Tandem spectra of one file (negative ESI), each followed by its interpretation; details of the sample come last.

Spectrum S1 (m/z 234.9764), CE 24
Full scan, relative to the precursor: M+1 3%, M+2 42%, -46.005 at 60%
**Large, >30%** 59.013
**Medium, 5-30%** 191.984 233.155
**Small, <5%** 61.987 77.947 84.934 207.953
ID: Unknown. tR 516 s.

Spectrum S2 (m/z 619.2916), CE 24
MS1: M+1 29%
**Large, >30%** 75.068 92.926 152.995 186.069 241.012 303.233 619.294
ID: Level 3: LPI 20:4 | C29H49O12P | [M-H]-. tR 332 s.
Annotated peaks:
152.995 C3H6O5P-
186.069 C12H10O2-•
241.012 C6H10O8P-
303.233 C20H31O2-
619.294 C29H48O12P- (precursor)

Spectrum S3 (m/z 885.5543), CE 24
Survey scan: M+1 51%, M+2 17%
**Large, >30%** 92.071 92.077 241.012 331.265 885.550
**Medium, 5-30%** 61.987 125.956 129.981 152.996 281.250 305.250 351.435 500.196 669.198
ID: [M-H]- of PI 18:1_20:3, C47H83O13P (rule-based lipid annotation). tR 664 s.
Annotated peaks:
152.996 C3H6O5P-
241.012 C6H10O8P-
331.265 C22H35O2-
885.550 C47H82O13P- (precursor)

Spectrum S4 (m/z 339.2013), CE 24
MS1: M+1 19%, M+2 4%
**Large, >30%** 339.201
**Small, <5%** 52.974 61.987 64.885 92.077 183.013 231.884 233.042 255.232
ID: No annotation. tR 657 s.

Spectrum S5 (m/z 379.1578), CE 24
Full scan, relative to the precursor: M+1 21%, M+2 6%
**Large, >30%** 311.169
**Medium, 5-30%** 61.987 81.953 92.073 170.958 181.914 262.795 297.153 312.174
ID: The ion is C18H28NaO5S-. Likely class: Benzene and substituted derivatives. Another ion of the same compound would help confirm this. (p = 0.90). tR 603 s.
Annotated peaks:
297.153 C16H25O3S- (loss of C2H3NaO2)
311.169 C17H27O3S- (loss of CHNaO2)

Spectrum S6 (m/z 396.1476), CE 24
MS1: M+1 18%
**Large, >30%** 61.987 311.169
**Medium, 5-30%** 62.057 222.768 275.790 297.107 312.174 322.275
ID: Unknown. tR 587 s.

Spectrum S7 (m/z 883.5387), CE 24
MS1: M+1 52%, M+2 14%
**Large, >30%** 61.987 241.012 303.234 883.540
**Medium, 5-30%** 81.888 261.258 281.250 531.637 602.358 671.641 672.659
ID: Lipid: PI 18:1_20:4 (C47H81O13P, [M-H]-). tR 642 s.
Annotated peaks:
241.012 C6H10O8P-
261.258 C19H33-
281.250 C18H33O2-
303.234 C20H31O2-
602.358 C31H55O9P-•
883.540 C47H80O13P- (precursor)

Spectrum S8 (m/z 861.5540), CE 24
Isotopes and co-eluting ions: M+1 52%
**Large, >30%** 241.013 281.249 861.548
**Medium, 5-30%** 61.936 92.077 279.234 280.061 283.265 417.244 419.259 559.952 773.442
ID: Level 3: PI 18:1_18:1 | C45H83O13P | [M-H]-. Chain lengths come from the fragments; sn-positions and double-bond positions are open. tR 687 s.
Annotated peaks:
241.013 C6H10O8P-
279.234 C18H31O2-
281.249 C18H33O2-
283.265 C18H35O2-
417.244 C28H33O3-
419.259 C28H35O3-
861.548 C45H82O13P- (precursor)

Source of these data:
Source: Homo sapiens
Instrument: Thermo Q Exactive Orbitrap
Strain: mobilized peripheral blood CD34+ cells
Material: cultured cells
Sample: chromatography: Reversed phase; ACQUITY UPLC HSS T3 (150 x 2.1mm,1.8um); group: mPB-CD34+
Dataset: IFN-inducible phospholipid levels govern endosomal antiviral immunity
